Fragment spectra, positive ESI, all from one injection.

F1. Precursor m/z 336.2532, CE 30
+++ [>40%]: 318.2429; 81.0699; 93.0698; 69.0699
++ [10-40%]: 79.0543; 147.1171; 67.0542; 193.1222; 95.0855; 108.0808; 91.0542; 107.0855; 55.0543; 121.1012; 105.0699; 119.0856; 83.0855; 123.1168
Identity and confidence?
Composition C20H34NO3+; not identified further. Observed at 4.8 min.

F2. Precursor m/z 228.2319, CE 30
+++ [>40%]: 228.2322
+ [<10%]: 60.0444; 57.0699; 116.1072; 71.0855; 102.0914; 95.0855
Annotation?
Ion C14H30NO+, likely [M+H]+ of C14H29NO; structure open. Observed at 4.8 min.
Ranked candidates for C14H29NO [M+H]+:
  Tetradecanamide, CCCCCCCCCCCCCC(N)=O (0.30)
  N-dodecylacetamide, CCCCCCCCCCCCNC(C)=O (0.12)
  not listed (0.58)

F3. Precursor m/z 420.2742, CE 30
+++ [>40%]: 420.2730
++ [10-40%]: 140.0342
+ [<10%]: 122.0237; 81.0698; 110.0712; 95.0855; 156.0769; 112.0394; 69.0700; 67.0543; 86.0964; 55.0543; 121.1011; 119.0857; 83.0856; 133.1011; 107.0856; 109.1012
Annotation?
Tentative composition C24H38NO5+. Observed at 4.8 min.

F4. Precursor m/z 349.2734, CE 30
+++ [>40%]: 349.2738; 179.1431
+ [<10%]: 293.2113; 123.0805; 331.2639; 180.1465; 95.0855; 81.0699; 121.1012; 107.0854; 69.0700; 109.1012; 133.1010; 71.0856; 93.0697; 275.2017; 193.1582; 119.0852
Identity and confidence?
Level 3: related to FA 18:3;O, with +C4H6 (+54.0470 Da). Likely C22H36O3, observed as [M+H]+. The formula is firmer than the structure. Observed at 4.8 min.

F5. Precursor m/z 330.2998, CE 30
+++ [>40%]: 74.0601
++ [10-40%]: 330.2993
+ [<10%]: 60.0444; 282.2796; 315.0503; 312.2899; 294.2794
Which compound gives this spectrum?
Composition C19H40NO3+; not identified further. Observed at 4.8 min.

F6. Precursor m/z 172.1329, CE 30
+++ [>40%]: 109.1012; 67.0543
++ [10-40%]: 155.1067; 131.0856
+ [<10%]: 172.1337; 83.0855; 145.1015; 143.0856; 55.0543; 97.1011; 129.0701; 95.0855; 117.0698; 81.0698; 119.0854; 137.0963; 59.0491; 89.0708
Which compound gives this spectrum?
Composition C9H18NO2+; not identified further. Observed at 4.8 min.

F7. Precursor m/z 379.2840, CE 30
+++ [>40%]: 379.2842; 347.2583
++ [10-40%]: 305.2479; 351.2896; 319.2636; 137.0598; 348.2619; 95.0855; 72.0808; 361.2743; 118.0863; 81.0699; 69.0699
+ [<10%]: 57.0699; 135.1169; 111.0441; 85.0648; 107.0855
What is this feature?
Composition C23H39O4+; not identified further. Observed at 4.8 min.

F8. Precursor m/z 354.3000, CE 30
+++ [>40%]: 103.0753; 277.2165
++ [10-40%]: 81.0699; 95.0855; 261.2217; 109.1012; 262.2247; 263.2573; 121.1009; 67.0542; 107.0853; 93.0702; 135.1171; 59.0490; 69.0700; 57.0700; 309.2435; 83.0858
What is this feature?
Composition C21H40NO3+; not identified further. Observed at 4.8 min.

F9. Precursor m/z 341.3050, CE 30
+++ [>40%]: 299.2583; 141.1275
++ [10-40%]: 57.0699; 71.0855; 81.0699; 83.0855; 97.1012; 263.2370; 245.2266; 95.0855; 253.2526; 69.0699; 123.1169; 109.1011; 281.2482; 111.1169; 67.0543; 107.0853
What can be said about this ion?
Ion C21H41O3+, likely [M+H]+ of C21H40O3; structure open. Observed at 4.8 min.

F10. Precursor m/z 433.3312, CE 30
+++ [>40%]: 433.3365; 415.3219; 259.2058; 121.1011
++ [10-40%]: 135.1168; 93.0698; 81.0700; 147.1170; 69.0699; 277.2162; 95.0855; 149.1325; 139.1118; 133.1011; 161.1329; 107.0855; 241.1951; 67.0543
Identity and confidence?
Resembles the [M+H-H2O]+ spectrum of ChenoDeoxyCholic acid (CC(CCC(=O)O)C1CCC2C3C(O)CC4CC(O)CCC4(C)C3CCC12C, m/z 375.2894); the precursor differs by +C3H6O. That gives C27H45O4+. The scaffold is a hypothesis. Observed at 4.9 min.

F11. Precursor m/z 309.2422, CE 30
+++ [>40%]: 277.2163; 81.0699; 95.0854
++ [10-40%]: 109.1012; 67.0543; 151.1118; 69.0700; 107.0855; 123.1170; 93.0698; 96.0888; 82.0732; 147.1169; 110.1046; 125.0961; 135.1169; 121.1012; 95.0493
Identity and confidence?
Composition C19H33O3+; not identified further. Observed at 4.9 min.

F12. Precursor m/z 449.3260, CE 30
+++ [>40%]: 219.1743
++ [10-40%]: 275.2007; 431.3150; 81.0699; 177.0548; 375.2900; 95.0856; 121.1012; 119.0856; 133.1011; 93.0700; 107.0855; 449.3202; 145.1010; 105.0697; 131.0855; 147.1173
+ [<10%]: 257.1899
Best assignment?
Tentative composition C27H45O5+. Observed at 4.9 min.

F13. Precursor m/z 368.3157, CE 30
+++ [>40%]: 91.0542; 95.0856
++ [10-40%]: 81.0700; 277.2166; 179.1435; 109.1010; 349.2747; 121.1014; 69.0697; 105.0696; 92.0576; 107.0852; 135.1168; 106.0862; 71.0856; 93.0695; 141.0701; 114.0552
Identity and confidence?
Composition C22H42NO3+; not identified further. Observed at 4.9 min.

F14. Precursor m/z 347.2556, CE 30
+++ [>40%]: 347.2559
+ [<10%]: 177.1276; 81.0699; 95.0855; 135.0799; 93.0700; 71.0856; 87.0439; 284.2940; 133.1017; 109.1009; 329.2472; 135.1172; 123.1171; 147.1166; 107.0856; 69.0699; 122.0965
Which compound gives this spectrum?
Composition C20H36NaO3+; not identified further. Another ion of the same compound would help confirm this. Observed at 4.9 min.

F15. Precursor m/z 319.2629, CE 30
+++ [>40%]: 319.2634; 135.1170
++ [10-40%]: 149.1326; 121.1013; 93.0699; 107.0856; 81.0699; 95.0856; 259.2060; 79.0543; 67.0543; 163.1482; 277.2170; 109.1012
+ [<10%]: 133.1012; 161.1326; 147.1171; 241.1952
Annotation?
Composition C21H35O2+; not identified further. Observed at 4.9 min.

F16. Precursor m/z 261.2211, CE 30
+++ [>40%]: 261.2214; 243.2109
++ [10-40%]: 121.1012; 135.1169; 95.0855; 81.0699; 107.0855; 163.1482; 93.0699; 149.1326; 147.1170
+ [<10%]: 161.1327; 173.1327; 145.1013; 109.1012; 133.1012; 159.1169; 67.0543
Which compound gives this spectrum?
Composition C18H29O+; not identified further. Observed at 4.9 min.

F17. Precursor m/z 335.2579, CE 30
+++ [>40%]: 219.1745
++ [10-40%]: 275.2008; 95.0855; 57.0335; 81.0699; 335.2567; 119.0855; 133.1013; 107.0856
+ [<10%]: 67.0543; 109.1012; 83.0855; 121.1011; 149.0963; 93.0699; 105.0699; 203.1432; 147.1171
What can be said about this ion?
Composition C21H35O3+; not identified further. Observed at 4.9 min.

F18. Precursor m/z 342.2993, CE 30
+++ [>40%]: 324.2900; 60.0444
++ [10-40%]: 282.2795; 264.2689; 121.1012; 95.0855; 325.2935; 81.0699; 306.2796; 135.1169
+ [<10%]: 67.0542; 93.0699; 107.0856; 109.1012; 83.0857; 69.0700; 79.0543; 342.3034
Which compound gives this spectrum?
Level 3: C20H39NO3 | [M+H]+ | Cer 18:1;O2/2:0 or isomer. Observed at 4.9 min.

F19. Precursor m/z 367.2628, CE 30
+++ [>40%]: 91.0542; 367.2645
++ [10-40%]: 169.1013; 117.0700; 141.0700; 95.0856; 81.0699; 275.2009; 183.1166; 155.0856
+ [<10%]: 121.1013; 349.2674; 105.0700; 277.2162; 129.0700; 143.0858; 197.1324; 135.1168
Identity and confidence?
Composition C25H35O2+; not identified further. Observed at 4.9 min.

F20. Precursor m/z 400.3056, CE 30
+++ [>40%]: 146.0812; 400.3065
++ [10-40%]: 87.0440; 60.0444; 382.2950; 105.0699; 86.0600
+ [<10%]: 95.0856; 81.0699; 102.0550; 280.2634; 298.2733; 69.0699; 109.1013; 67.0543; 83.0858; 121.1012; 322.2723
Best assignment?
Tentative composition C22H42NO5+. Observed at 4.9 min.

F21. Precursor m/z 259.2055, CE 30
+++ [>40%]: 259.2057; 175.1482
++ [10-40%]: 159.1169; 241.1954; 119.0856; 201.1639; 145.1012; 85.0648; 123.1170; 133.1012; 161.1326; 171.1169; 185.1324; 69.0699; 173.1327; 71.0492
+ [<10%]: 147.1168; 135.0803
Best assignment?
Composition C18H27O+; not identified further. May be an in-source fragment of F15. Observed at 4.9 min.

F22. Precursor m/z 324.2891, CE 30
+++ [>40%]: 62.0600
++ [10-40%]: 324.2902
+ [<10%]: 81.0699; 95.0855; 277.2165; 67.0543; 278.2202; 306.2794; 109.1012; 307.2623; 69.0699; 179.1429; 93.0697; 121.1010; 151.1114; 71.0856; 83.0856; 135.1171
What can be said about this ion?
Composition C20H38NO2+; not identified further. Class: Organonitrogen compounds. Observed at 4.9 min.

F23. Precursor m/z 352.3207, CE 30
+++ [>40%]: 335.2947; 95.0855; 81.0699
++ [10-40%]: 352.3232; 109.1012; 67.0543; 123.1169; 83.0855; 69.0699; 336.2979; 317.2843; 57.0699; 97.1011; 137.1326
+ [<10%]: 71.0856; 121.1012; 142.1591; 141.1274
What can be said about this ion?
Composition C22H42NO2+; not identified further. Possibly formed in the source. Observed at 4.9 min.

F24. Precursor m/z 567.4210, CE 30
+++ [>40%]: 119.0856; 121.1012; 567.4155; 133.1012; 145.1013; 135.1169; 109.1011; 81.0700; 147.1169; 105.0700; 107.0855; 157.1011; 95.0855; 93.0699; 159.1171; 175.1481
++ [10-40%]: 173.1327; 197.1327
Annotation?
C40H54O2, [M+H]+: Diatoxanthin or an isomer (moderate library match). CC(C#CC1=C(C)CC(O)CC1(C)C)=CC=CC(C)=CC=CC=C(C)C=CC=C(C)C=CC1=C(C)CC(O)CC1(C)C. Observed at 4.9 min.

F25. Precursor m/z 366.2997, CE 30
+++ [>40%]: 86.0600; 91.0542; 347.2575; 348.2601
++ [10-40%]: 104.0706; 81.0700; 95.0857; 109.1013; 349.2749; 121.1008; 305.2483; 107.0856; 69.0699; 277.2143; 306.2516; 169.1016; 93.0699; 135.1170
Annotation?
Composition C22H40NO3+; not identified further. Observed at 4.9 min.

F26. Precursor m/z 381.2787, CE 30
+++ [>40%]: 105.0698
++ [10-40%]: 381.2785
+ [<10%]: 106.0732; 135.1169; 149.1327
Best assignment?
Tentative composition C26H37O2+. Observed at 4.9 min.

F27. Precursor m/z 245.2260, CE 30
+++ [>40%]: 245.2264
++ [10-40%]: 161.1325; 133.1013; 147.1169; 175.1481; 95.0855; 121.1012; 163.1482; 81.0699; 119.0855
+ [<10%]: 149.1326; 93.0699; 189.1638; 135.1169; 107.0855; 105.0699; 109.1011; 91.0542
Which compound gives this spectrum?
Composition C18H29+; not identified further. Observed at 5.0 min.

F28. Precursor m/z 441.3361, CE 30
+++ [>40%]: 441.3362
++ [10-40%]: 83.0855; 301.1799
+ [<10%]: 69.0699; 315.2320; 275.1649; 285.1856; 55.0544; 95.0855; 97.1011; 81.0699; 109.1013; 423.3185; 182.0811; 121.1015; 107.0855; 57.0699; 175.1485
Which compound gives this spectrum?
Composition C29H45O3+; not identified further. Observed at 5.0 min.

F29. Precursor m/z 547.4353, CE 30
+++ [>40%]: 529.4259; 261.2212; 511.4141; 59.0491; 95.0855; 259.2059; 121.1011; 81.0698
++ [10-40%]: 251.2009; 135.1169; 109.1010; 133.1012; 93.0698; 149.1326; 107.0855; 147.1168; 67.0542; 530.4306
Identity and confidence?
Composition C34H59O5+; not identified further. Observed at 5.0 min.

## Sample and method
Organism or sample type: Medicago sativa (alfalfa silage)
Mass spectrometer: Thermo Orbitrap Exploris 120
Study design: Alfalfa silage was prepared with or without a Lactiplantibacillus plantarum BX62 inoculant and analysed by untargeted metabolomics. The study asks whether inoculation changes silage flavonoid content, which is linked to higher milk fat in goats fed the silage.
Treatment: no inoculation (water spray control)
Method: positive mode
Material: alfalfa silage
Sample: factor: No inoculation; sample source: CK Silage
Project: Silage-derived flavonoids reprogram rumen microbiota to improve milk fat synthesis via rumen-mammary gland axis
